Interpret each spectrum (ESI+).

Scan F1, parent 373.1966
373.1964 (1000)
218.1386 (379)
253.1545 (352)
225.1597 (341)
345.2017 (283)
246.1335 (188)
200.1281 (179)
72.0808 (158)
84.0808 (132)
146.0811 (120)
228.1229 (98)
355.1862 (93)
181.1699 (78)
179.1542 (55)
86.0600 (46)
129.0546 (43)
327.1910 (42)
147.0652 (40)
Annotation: Ion C17H29N2O7+, likely [M+H]+ of C17H28N2O7; structure open. RT = 184 s.
Annotated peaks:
  373.1964 C17H29N2O7+ precursor
  355.1862 C17H27N2O6+ loss of H2O
  345.2017 C16H29N2O6+ loss of CO
  327.1910 C16H27N2O5+ loss of CH2O2
  253.1545 C13H21N2O3+
  246.1335 C11H20NO5+
  228.1229 C11H18NO4+
  225.1597 C12H21N2O2+
  218.1386 C10H20NO4+
  200.1281 C10H18NO3+
  181.1699 C11H21N2+
  179.1542 C11H19N2+
  147.0652 C6H11O4+
  146.0811 C6H12NO3+
  129.0546 C6H9O3+
  86.0600 C4H8NO+
  84.0808 C5H10N+
  72.0808 C4H10N+

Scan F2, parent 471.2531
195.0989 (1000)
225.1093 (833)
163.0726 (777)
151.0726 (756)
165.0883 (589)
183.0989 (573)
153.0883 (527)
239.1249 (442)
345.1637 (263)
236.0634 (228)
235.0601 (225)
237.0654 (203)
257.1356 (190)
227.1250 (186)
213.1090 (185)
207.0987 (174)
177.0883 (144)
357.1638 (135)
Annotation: No annotation. RT = 185 s

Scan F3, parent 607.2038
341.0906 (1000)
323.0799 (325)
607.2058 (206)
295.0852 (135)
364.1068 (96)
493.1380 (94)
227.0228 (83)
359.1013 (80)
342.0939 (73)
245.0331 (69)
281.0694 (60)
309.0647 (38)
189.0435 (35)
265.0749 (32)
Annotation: Unassigned. RT = 187 s

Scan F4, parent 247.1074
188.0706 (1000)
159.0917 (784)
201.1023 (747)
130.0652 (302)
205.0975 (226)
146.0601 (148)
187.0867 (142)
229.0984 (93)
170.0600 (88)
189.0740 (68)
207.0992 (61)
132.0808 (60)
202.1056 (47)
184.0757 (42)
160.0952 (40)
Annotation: N-Acetyltryptophan, C13H14N2O3, [M+H]+, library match (level 2). SMILES CC(O)=NC(Cc1c[nH]c2ccccc12)C(=O)O. RT = 187 s.
Annotated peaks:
  205.0975 C11H13N2O2+ loss of C2H2O
  201.1023 C12H13N2O+ loss of CH2O2
  188.0706 C11H10NO2+ (piece *C(Cc1c[nH]c2ccccc12)C(=O)O)
  187.0867 C11H11N2O+ loss of C2H4O2
  184.0757 C12H10NO+ loss of CH5NO2
  170.0600 C11H8NO+ loss of C2H7NO2
  159.0917 C10H11N2+ tryptophan immonium
  146.0601 C9H8NO+
  132.0808 C9H10N+ (piece *Cc1c[nH]c2ccccc12)
  130.0652 C9H8N+ indolylmethyl (quinolinium)

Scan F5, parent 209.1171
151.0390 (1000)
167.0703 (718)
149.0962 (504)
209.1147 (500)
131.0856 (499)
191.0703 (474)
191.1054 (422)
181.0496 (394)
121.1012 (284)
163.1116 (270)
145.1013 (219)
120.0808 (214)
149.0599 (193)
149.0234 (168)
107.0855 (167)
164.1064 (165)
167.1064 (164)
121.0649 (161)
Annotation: Formula only (level 4): ion C12H17O3+; adduct uncertain. RT = 188 s.
Annotated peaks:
  167.1064 C10H15O2+ loss of C2H2O
  167.0703 C9H11O3+ loss of C3H6
  163.1116 C11H15O+ loss of CH2O2
  151.0390 C8H7O3+ loss of C4H10
  149.0962 C10H13O+ loss of C2H4O2
  149.0599 C9H9O2+ loss of C3H8O
  145.1013 C11H13+ loss of CH2O2 + H2O
  131.0856 C10H11+ loss of C2H6O3
  121.0649 C8H9O+ loss of C4H8O2
  107.0855 C8H11+

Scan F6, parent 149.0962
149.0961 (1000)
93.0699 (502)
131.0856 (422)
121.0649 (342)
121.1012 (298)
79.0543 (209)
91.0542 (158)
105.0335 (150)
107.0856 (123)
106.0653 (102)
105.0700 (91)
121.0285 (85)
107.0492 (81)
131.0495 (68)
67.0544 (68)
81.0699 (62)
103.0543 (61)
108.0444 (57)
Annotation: The ion is C10H13O+. RT = 188 s.
Annotated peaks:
  149.0961 C10H13O+ precursor
  131.0856 C10H11+ loss of H2O
  121.0649 C8H9O+ loss of C2H4
  107.0856 C8H11+ loss of C2H2O
  107.0492 C7H7O+ loss of C3H6
  105.0700 C8H9+ loss of C2H4O
  105.0335 C7H5O+ loss of C3H8
  103.0543 C8H7+ loss of C2H6O
  93.0699 C7H9+ loss of C3H4O
  91.0542 C7H7+ loss of C3H6O
  81.0699 C6H9+ loss of C4H4O
  79.0543 C6H7+ loss of C4H6O
  67.0544 C5H7+ loss of C5H6O

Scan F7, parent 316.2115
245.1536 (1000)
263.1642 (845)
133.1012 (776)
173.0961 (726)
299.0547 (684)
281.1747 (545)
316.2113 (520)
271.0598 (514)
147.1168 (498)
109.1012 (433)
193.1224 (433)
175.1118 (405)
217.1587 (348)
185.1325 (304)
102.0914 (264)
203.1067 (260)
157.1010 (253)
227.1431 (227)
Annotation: The ion is C16H30NO5+. RT = 190 s.
Annotated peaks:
  316.2113 C16H30NO5+ precursor
  281.1747 C16H25O4+ loss of H2O + NH3
  263.1642 C16H23O3+ loss of 2 H2O + NH3
  245.1536 C16H21O2+ loss of H9NO3
  227.1431 C16H19O+ loss of H11NO4
  217.1587 C15H21O+ loss of CH9NO4
  203.1067 C13H15O2+
  185.1325 C14H17+
  173.0961 C12H13O+
  157.1010 C12H13+
  147.1168 C11H15+
  133.1012 C10H13+
  109.1012 C8H13+

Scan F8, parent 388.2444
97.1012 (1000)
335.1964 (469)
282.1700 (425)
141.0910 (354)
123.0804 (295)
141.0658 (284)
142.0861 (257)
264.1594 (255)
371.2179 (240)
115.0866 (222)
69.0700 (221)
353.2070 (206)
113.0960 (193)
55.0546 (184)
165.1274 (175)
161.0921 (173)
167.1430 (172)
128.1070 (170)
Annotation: Ion C18H34N3O6+, likely [M+NH4]+ of C18H30N2O6; structure open. RT = 191 s.
Annotated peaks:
  371.2179 C18H31N2O6+ loss of NH3
  353.2070 C18H29N2O5+ loss of H2O + NH3
  335.1964 C18H27N2O4+ loss of 2 H2O + NH3
  282.1700 C15H24NO4+
  264.1594 C15H22NO3+
  167.1430 C11H19O+
  165.1274 C11H17O+
  161.0921 C6H13N2O3+
  142.0861 C7H12NO2+
  141.0910 C8H13O2+
  141.0658 C6H9N2O2+
  128.1070 C7H14NO+
  123.0804 C8H11O+
  115.0866 C5H11N2O+
  113.0960 C7H13O+
  97.1012 C7H13+
  69.0700 C5H9+
  55.0546 C4H7+

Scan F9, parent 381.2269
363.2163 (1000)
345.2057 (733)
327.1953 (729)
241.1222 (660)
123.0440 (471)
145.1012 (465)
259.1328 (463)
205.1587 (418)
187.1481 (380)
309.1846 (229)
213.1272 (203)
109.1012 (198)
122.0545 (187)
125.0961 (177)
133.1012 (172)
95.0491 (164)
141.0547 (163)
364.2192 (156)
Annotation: Ion C21H33O6+, likely [M+H]+ of C21H32O6; structure open. RT = 192 s.
Annotated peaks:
  363.2163 C21H31O5+ loss of H2O
  345.2057 C21H29O4+ loss of 2 H2O
  327.1953 C21H27O3+ loss of 3 H2O
  309.1846 C21H25O2+ loss of H8O4
  205.1587 C14H21O+
  187.1481 C14H19+
  145.1012 C11H13+
  141.0547 C7H9O3+
  133.1012 C10H13+
  125.0961 C8H13O+
  123.0440 C7H7O2+
  109.1012 C8H13+
  95.0491 C6H7O+

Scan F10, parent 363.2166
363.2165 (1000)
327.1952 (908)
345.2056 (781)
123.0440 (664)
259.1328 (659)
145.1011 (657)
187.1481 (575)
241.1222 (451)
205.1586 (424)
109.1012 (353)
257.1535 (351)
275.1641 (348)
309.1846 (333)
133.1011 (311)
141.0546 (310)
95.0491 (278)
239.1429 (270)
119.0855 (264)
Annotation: The ion is C21H31O5+. RT = 192 s.
Annotated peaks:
  363.2165 C21H31O5+ precursor
  345.2056 C21H29O4+ loss of H2O
  327.1952 C21H27O3+ loss of 2 H2O
  309.1846 C21H25O2+ loss of 3 H2O
  275.1641 C17H23O3+ loss of C4H8O2
  259.1328 C16H19O3+
  257.1535 C17H21O2+
  205.1586 C14H21O+
  187.1481 C14H19+
  145.1011 C11H13+
  141.0546 C7H9O3+
  133.1011 C10H13+
  123.0440 C7H7O2+
  119.0855 C9H11+
  109.1012 C8H13+
  95.0491 C6H7O+

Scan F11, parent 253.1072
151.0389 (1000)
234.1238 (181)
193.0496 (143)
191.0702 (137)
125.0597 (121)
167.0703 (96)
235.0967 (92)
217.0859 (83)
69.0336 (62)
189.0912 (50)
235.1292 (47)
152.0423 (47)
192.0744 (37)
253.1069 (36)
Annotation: Ion C13H17O5+, likely [M+H]+ of C13H16O5; structure open. Likely class: Organooxygen compounds. RT = 193 s.
Annotated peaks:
  253.1069 C13H17O5+ precursor
  235.0967 C13H15O4+ loss of H2O
  217.0859 C13H13O3+ loss of 2 H2O
  193.0496 C10H9O4+ loss of C3H8O
  191.0702 C11H11O3+ loss of C2H6O2
  189.0912 C12H13O2+ loss of CH2O2 + H2O
  167.0703 C9H11O3+ loss of C4H6O2
  151.0389 C8H7O3+
  125.0597 C7H9O2+
  69.0336 C4H5O+

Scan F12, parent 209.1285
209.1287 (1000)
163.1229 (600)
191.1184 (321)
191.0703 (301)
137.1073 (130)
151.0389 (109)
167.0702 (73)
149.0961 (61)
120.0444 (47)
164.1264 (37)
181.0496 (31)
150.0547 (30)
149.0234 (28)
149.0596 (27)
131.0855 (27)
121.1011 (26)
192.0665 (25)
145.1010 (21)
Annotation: The ion is C11H17N2O2+. RT = 194 s.
Annotated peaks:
  209.1287 C11H17N2O2+ precursor
  191.1184 C11H15N2O+ loss of H2O
  163.1229 C10H15N2+ loss of CH2O2
  150.0547 C8H8NO2+ loss of C3H9N
  149.0961 C10H13O+ loss of CH4N2O
  149.0596 C9H9O2+ loss of C2H8N2
  137.1073 C8H13N2+ loss of C3H4O2
  131.0855 C10H11+ loss of CH6N2O2
  120.0444 C7H6NO+ loss of C4H11NO

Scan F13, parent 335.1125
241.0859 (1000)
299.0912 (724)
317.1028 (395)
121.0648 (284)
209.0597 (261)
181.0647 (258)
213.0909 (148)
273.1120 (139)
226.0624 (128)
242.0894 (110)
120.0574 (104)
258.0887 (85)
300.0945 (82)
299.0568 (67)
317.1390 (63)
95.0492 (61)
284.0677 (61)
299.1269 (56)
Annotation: Ion C17H19O7+, likely [M+H]+ of C17H18O7; structure open. RT = 195 s.
Annotated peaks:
  317.1028 C17H17O6+ loss of H2O
  299.0912 C17H15O5+ loss of 2 H2O
  273.1120 C16H17O4+ loss of CH2O3
  241.0859 C15H13O3+ loss of C2H6O4
  226.0624 C14H10O3+•
  213.0909 C14H13O2+
  209.0597 C14H9O2+
  181.0647 C13H9O+
  121.0648 C8H9O+
  120.0574 C8H8O+•
  95.0492 C6H7O+

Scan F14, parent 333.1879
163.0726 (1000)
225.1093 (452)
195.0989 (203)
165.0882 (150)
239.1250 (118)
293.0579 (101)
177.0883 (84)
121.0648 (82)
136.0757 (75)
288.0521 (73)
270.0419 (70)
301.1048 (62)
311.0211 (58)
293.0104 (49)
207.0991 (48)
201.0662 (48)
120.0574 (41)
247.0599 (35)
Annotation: Ion C12H25N6O5+, likely [M+H]+ of C12H24N6O5; structure open. RT = 199 s.
Annotated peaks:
  239.1250 C9H15N6O2+ loss of C3H10O3
  177.0883 C7H9N6+
  165.0882 C6H9N6+
  163.0726 C6H7N6+
  136.0757 C8H10NO+
  121.0648 C8H9O+
Possible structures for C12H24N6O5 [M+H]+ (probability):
  COCN(COC)c1nc(NCO)nc(N(COC)COC)n1, p=0.47
  COCNc1nc(N(CO)COC)nc(N(COC)COC)n1, p=0.30
  something else, p=0.23

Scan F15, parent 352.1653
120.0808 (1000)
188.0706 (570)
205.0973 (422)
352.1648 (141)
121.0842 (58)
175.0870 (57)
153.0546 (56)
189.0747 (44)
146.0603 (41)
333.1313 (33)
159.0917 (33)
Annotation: Putatively H-phe-trp-oh (C20H21N3O3, [M+H]+): C(c1c[nH]c2ccccc12)C(NC(=O)C(N)Cc1ccccc1)C(=O)O Regioisomers cannot be ruled out by MS2. (Organic acids and derivatives > Carboxylic acids and derivatives). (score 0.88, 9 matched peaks). RT = 200 s.
Annotated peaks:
  352.1648 C20H22N3O3+ precursor
  205.0973 C11H13N2O2+ (piece *NC(Cc1c[nH]c2ccccc12)C(=O)O)
  188.0706 C11H10NO2+ (piece *C(Cc1c[nH]c2ccccc12)C(=O)O)
  175.0870 C10H11N2O+
  159.0917 C10H11N2+ tryptophan immonium
  146.0603 C9H8NO+
  120.0808 C8H10N+ phenylalanine immonium

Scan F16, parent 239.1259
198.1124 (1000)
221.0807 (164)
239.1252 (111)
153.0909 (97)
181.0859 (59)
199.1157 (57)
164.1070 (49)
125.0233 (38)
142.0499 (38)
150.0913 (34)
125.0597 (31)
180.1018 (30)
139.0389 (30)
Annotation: Not annotated. RT = 203 s

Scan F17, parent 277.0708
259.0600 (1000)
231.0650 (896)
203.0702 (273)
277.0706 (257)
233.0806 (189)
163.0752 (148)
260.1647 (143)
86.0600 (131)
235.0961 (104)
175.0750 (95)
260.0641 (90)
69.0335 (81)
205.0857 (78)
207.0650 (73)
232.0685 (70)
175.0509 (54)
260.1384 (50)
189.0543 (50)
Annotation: Ion C14H13O6+, likely [M+H]+ of C14H12O6; structure open. RT = 204 s.
Annotated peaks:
  277.0706 C14H13O6+ precursor
  259.0600 C14H11O5+ loss of H2O
  233.0806 C13H13O4+ loss of CO2
  231.0650 C13H11O4+ loss of CH2O2
  207.0650 C11H11O4+ loss of C3H2O2
  205.0857 C12H13O3+ loss of C2O3
  203.0702 C12H11O3+ loss of C2H2O3
  189.0543 C11H9O3+ loss of C3H4O3
  175.0750 C11H11O2+
  163.0752 C10H11O2+
  69.0335 C4H5O+

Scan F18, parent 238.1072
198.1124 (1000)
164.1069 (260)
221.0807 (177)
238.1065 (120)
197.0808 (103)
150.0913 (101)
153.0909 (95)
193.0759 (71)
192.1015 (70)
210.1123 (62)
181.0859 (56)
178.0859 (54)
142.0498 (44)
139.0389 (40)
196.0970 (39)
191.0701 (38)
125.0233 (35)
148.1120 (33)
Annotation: Ion formula probably C12H16NO4+. RT = 205 s.
Annotated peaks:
  238.1065 C12H16NO4+ precursor
  221.0807 C12H13O4+ loss of NH3
  210.1123 C11H16NO3+ loss of CO
  197.0808 C10H13O4+ loss of C2H3N
  192.1015 C11H14NO2+ loss of CH2O2
  181.0859 C10H13O3+ loss of C2H3NO
  178.0859 C10H12NO2+ loss of C2H4O2
  164.1069 C10H14NO+ loss of C2H2O3
  153.0909 C9H13O2+ loss of C3H3NO2
  150.0913 C9H12NO+ loss of C3H4O3
  142.0498 C6H8NO3+ loss of C6H8O
  139.0389 C7H7O3+ loss of C5H9NO

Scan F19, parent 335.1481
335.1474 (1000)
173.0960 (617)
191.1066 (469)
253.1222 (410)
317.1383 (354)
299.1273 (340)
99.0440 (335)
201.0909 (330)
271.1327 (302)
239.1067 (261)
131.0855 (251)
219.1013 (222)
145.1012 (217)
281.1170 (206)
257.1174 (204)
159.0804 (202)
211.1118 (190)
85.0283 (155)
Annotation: Ion formula probably C18H23O6+. RT = 205 s.
Annotated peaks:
  335.1474 C18H23O6+ precursor
  317.1383 C18H21O5+ loss of H2O
  299.1273 C18H19O4+ loss of 2 H2O
  281.1170 C18H17O3+ loss of 3 H2O
  271.1327 C17H19O3+ loss of CH2O2 + H2O
  257.1174 C16H17O3+ loss of C2H6O3
  253.1222 C17H17O2+ loss of CH6O4
  239.1067 C16H15O2+ loss of C2H8O4
  219.1013 C13H15O3+
  211.1118 C15H15O+
  201.0909 C13H13O2+
  191.1066 C12H15O2+
  173.0960 C12H13O+
  159.0804 C11H11O+
  145.1012 C11H13+
  131.0855 C10H11+
  99.0440 C5H7O2+
  85.0283 C4H5O2+

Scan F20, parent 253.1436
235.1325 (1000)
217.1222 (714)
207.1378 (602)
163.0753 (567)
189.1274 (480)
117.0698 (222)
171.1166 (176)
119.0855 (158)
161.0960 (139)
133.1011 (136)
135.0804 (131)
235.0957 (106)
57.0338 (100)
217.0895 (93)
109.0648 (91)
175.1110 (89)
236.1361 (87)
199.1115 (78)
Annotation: Ion C14H21O4+, likely [M+H]+ of C14H20O4; structure open. RT = 207 s.
Annotated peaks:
  235.1325 C14H19O3+ loss of H2O
  217.1222 C14H17O2+ loss of 2 H2O
  207.1378 C13H19O2+ loss of CH2O2
  199.1115 C14H15O+ loss of 3 H2O
  189.1274 C13H17O+ loss of CH2O2 + H2O
  175.1110 C12H15O+ loss of C2H6O3
  171.1166 C13H15+ loss of CH6O4
  163.0753 C10H11O2+ loss of C4H10O2
  161.0960 C11H13O+ loss of C3H8O3
  135.0804 C9H11O+
  133.1011 C10H13+
  119.0855 C9H11+
  117.0698 C9H9+
  109.0648 C7H9O+
  57.0338 C3H5O+

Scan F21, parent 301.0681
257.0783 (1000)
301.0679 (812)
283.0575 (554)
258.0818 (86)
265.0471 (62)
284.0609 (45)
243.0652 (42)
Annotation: Ion C14H14NaO6+, likely [M+Na]+ of C14H14O6; structure open. RT = 207 s.
Annotated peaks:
  301.0679 C14H14NaO6+ precursor
  283.0575 C14H12NaO5+ loss of H2O
  257.0783 C13H14NaO4+ loss of CO2
  243.0652 C14H11O4+ loss of H3NaO2
Possible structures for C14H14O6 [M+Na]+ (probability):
  Alternarienonic acid, COc1cc(O)c(C(=O)O)c(C2=C(C)CC(O)C2=O)c1, p=0.12
  COc1cc(O)c2c(c1)C(C(=O)O)=C(C)CC(O)C2=O, p=0.03
  something else, p=0.85

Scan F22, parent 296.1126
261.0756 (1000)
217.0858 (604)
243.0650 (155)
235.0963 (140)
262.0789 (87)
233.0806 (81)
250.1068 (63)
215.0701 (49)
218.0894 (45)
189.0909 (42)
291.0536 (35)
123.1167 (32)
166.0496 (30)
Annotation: The ion is C14H18NO6+. RT = 207 s.
Annotated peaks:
  261.0756 C14H13O5+ loss of H2O + NH3
  250.1068 C13H16NO4+ loss of CH2O2
  243.0650 C14H11O4+ loss of 2 H2O + NH3
  235.0963 C13H15O4+ loss of CH3NO2
  233.0806 C13H13O4+ loss of CH5NO2
  217.0858 C13H13O3+ loss of CH5NO3
  215.0701 C13H11O3+ loss of CH7NO3
  189.0909 C12H13O2+

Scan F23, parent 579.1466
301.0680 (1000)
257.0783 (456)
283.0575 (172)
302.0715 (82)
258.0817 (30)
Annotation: The ion is C28H28NaO12+. RT = 208 s.
Annotated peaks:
  301.0680 C14H14NaO6+
  283.0575 C14H12NaO5+
  257.0783 C13H14NaO4+

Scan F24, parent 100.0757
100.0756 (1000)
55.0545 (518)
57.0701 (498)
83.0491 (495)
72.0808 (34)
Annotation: The ion is C5H10NO+. RT = 212 s.
Annotated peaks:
  100.0756 C5H10NO+ precursor
  83.0491 C5H7O+ loss of NH3
  72.0808 C4H10N+ loss of CO
  57.0701 C4H9+ loss of HNCO
  55.0545 C4H7+ loss of CH3NO

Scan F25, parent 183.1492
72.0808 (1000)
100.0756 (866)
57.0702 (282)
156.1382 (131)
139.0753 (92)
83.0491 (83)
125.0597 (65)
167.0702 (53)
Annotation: The ion is C10H19N2O+. RT = 212 s.
Annotated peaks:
  156.1382 C9H18NO+ loss of HCN
  100.0756 C5H10NO+ loss of C5H9N
  83.0491 C5H7O+
  72.0808 C4H10N+
  57.0702 C4H9+

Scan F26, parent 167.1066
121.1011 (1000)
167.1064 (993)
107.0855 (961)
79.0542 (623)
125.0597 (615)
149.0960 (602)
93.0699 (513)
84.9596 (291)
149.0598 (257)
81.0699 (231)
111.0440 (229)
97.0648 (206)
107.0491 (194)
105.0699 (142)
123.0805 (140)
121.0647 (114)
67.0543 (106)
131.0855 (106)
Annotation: The ion is C10H15O2+. RT = 215 s.
Annotated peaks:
  167.1064 C10H15O2+ precursor
  149.0960 C10H13O+ loss of H2O
  131.0855 C10H11+ loss of 2 H2O
  125.0597 C7H9O2+ loss of C3H6
  123.0805 C8H11O+ loss of C2H4O
  121.0647 C8H9O+ loss of C2H6O
  111.0440 C6H7O2+ loss of C4H8
  107.0855 C8H11+ loss of C2H4O2
  107.0491 C7H7O+ loss of C3H8O
  105.0699 C8H9+ loss of C2H6O2
  97.0648 C6H9O+ loss of C4H6O
  93.0699 C7H9+ loss of C3H6O2
  81.0699 C6H9+ loss of C4H6O2
  79.0542 C6H7+ loss of C4H8O2
  67.0543 C5H7+

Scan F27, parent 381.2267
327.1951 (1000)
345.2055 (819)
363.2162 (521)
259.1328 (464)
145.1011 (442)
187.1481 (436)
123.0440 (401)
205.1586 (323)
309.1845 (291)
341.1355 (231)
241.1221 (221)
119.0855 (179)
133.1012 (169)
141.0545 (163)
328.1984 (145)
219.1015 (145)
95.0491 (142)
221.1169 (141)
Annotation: The ion is C21H33O6+. RT = 216 s.
Annotated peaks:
  363.2162 C21H31O5+ loss of H2O
  345.2055 C21H29O4+ loss of 2 H2O
  327.1951 C21H27O3+ loss of 3 H2O
  309.1845 C21H25O2+ loss of H8O4
  221.1169 C13H17O3+
  219.1015 C13H15O3+
  205.1586 C14H21O+
  187.1481 C14H19+
  145.1011 C11H13+
  141.0545 C7H9O3+
  133.1012 C10H13+
  123.0440 C7H7O2+
  119.0855 C9H11+
  95.0491 C6H7O+

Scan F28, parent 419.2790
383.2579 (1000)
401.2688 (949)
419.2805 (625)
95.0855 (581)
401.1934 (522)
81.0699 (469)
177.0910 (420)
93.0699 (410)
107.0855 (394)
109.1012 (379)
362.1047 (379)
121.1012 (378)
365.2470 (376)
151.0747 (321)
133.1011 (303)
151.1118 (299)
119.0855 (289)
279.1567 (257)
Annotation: The ion is C25H39O5+. RT = 217 s.
Annotated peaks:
  419.2805 C25H39O5+ precursor
  401.2688 C25H37O4+ loss of H2O
  383.2579 C25H35O3+ loss of 2 H2O
  365.2470 C25H33O2+ loss of 3 H2O
  177.0910 C11H13O2+
  151.1118 C10H15O+
  151.0747 C9H11O2+
  133.1011 C10H13+
  119.0855 C9H11+
  109.1012 C8H13+
  107.0855 C8H11+
  95.0855 C7H11+
  93.0699 C7H9+
  81.0699 C6H9+

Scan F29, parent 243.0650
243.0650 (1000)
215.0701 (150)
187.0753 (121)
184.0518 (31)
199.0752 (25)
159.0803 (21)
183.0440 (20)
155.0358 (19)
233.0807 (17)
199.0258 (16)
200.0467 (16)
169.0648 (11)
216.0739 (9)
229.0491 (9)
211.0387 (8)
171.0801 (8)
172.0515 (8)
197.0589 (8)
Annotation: The ion is C14H11O4+. RT = 217 s.
Annotated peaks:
  243.0650 C14H11O4+ precursor
  229.0491 C13H9O4+ loss of CH2
  215.0701 C13H11O3+ loss of CO
  211.0387 C13H7O3+ loss of CH4O
  200.0467 C12H8O3+•
  199.0752 C13H11O2+ loss of CO2
  197.0589 C13H9O2+ loss of CH2O2
  187.0753 C12H11O2+ loss of C2O2
  184.0518 C12H8O2+•
  183.0440 C12H7O2+ loss of C2H4O2
  171.0801 C12H11O+ loss of C2O3
  169.0648 C12H9O+ loss of C2H2O3
  159.0803 C11H11O+ loss of C3O3

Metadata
Sample origin: Alternaria
Mass spectrometer: Q Exactive
Study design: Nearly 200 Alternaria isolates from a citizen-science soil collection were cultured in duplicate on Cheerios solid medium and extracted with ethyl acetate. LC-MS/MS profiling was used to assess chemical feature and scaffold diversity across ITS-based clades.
Sample: method: C18 reverse phase, positive ESI, Q Exactive; extract: ethyl acetate; time: 3 weeks; material: fungal culture extract
Project: Chemical and Genetic Fungal Diversity
Repository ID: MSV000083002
